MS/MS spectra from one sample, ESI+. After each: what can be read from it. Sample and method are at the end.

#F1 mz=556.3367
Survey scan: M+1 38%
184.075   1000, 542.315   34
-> Composition C27H52NNaO7P+; not identified further. This ion alone may not settle the call. RT = 2.8 min

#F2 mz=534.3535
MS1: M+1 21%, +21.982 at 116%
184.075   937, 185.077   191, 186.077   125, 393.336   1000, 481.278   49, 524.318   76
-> Fragment formulas: 393.336 C25H45O3+, 184.075 C5H15NO4P+. Composition C27H53NO7P+; not identified further. RT = 2.8 min

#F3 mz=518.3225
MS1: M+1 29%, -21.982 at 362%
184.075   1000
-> Composition C24H50NNaO7P+; not identified further. This ion alone may not settle the call. RT = 2.8 min

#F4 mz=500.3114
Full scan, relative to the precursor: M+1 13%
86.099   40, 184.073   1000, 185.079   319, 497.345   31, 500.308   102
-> Composition C26H47NO6P+; not identified further. This ion alone may not settle the call. RT = 2.8 min

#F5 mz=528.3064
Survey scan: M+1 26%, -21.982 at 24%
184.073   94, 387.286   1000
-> Composition C25H48NNaO7P+; not identified further. Class: Glycerophospholipids. This ion alone may not settle the call. RT = 2.8 min

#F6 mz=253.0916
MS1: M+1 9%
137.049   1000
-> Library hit: Deoxyinosine; C10H12N4O4; [M+H]+; O=c1nc[nH]c2c1ncn2C1CC(O)C(CO)O1. RT = 2.9 min

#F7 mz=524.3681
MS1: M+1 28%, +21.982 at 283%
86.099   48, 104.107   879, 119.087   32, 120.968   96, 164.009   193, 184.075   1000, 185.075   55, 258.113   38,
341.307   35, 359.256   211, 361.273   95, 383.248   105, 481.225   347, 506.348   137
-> Main product ions: 184.075 C5H15NO4P+, 120.968 C2H2O4P+, 104.107 C5H14NO+, 86.099 C5H12N+. Lipid: LPC 18:0 (C26H54NO7P, [M+H]+). RT = 2.9 min

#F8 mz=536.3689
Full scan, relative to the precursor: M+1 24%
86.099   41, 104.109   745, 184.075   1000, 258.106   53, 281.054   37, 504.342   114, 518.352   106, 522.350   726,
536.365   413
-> Fragment formulas: 184.075 C5H15NO4P+, 104.109 C5H14NO+, 86.099 C5H12N+. LPC 19:1, C27H54NO7P, [M+H]+; lysophosphatidylcholine by its class-specific fragments. The chain is known only by its carbons and double bonds. RT = 2.9 min

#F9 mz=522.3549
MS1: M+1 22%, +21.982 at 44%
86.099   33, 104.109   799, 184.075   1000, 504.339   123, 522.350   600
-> Peaks explained: 184.075 C5H15NO4P+, 104.109 C5H14NO+. Level 3: LPC 18:1 | C26H52NO7P | [M+H]+. Double-bond position and branching are not determined. Co-elutes with F8, which gives this ion as a fragment: possibly formed in the source. RT = 2.9 min

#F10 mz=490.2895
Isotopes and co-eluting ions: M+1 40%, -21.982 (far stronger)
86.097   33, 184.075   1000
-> Composition C22H46NNaO7P+; not identified further. RT = 2.9 min

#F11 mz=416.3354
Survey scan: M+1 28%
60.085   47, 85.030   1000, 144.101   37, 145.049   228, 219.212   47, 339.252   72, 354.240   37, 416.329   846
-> Fragments: 219.212 C16H27+, 145.049 C6H9O4+, 85.030 C4H5O2+. [M+H]+ of CAR 16:0;O, C23H45NO5 (rule-based lipid annotation). RT = 2.9 min

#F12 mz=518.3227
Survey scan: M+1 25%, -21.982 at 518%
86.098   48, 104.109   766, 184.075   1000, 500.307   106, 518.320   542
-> Unknown. RT = 3.0 min

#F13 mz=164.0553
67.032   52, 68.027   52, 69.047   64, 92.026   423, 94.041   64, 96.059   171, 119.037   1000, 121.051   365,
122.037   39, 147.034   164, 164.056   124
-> Fragment formulas: 121.051 C5H5N4+, 119.037 C5H3N4+, 92.026 C4H2N3+, 69.047 C3H5N2+. Formula C6H5N5O, ion [M+H]+. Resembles Pterin (c1cnc2[nH]c(N)nc(=O)c2n1) but not peak for peak; possibly an isomer. RT = 3.0 min

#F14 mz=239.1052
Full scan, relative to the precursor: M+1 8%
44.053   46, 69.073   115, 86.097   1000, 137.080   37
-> Likely formula C8H18N2O4S ([M+H]+, ion C8H19N2O4S+). RT = 3.0 min

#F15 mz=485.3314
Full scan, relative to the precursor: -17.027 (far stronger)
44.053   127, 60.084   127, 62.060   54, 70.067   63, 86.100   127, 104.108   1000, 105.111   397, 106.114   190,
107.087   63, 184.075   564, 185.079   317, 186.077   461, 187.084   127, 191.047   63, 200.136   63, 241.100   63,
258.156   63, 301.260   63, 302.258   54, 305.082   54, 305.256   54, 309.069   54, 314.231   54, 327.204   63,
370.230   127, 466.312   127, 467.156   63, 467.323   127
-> Composition C22H50N2O7P+; not identified further. This ion alone may not settle the call. RT = 3.0 min

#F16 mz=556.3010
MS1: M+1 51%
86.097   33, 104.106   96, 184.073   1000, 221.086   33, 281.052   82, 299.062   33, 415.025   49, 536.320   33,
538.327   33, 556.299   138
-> Composition C28H47NO8P+; not identified further. RT = 3.0 min

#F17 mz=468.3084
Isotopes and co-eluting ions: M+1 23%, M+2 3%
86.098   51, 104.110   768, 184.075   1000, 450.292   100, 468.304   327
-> Fragments: 184.075 C5H15NO4P+, 86.098 C5H12N+. Lipid LPC 14:0 (C22H47NO7P, [M]+), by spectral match. The spectrum gives chain length, not branching or attachment site. RT = 3.0 min

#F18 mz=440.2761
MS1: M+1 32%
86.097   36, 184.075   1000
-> Composition C20H43NO7P+; not identified further. Class: Glycerophospholipids. May be an in-source fragment. RT = 3.0 min

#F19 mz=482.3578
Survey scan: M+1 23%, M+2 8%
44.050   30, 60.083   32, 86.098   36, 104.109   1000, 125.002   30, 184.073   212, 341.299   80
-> Peaks explained: 104.109 C5H14NO+, 86.098 C5H12N+. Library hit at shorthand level: LPC O-16:0 | C24H52NO6P | [M+H]+. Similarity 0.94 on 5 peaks. RT = 3.0 min

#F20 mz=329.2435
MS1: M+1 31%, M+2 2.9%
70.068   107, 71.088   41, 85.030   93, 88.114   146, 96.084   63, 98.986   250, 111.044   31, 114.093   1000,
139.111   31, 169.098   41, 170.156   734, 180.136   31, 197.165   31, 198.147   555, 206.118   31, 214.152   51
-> Peaks explained: 170.156 C10H20NO+, 114.093 C6H12NO+, 88.114 C5H14N+, 85.030 C4H5O2+. Likely formula C17H32N2O4 ([M+H]+, ion C17H33N2O4+). RT = 3.0 min.
Candidates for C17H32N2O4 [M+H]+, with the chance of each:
- CCCCCNC(=O)CCCCC(=O)NCCCCCC(=O)O (in silico): 0.21
- none of these: 0.79

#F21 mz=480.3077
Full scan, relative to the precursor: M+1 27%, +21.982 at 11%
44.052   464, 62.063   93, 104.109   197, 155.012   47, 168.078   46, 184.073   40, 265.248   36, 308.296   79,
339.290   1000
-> Fragment formulas: 339.290 C21H39O3+, 308.296 C20H38NO+, 168.078 C5H15NO3P+, 155.012 C3H8O5P+. lysophosphatidylethanolamine; LPE 18:1; C23H46NO7P; [M+H]+. Double-bond position and branching are not determined. RT = 3.0 min

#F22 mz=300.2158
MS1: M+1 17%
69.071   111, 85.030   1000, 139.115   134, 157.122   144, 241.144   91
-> Fragment formulas: 157.122 C9H17O2+, 85.030 C4H5O2+, 69.071 C5H9+. Lipid: CAR 9:1 (C16H29NO4, [M+H]+). RT = 3.0 min

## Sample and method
Organism or sample type: Haliotis discus hannai
MS platform: ABI Sciex 5600 TripleTOF
Run details: material: hepatopancreas; method: positive ion mode, HILIC; treatment: 31 °C acute heat for 3 hours; acclimation: 30 °C for 62 days; chromatography: HILIC; Acquity UPLC BEH Amide (100 x 2.1mm, 1.7µm); heat exposure: group H exposure to 31°C for 3hours
Dataset: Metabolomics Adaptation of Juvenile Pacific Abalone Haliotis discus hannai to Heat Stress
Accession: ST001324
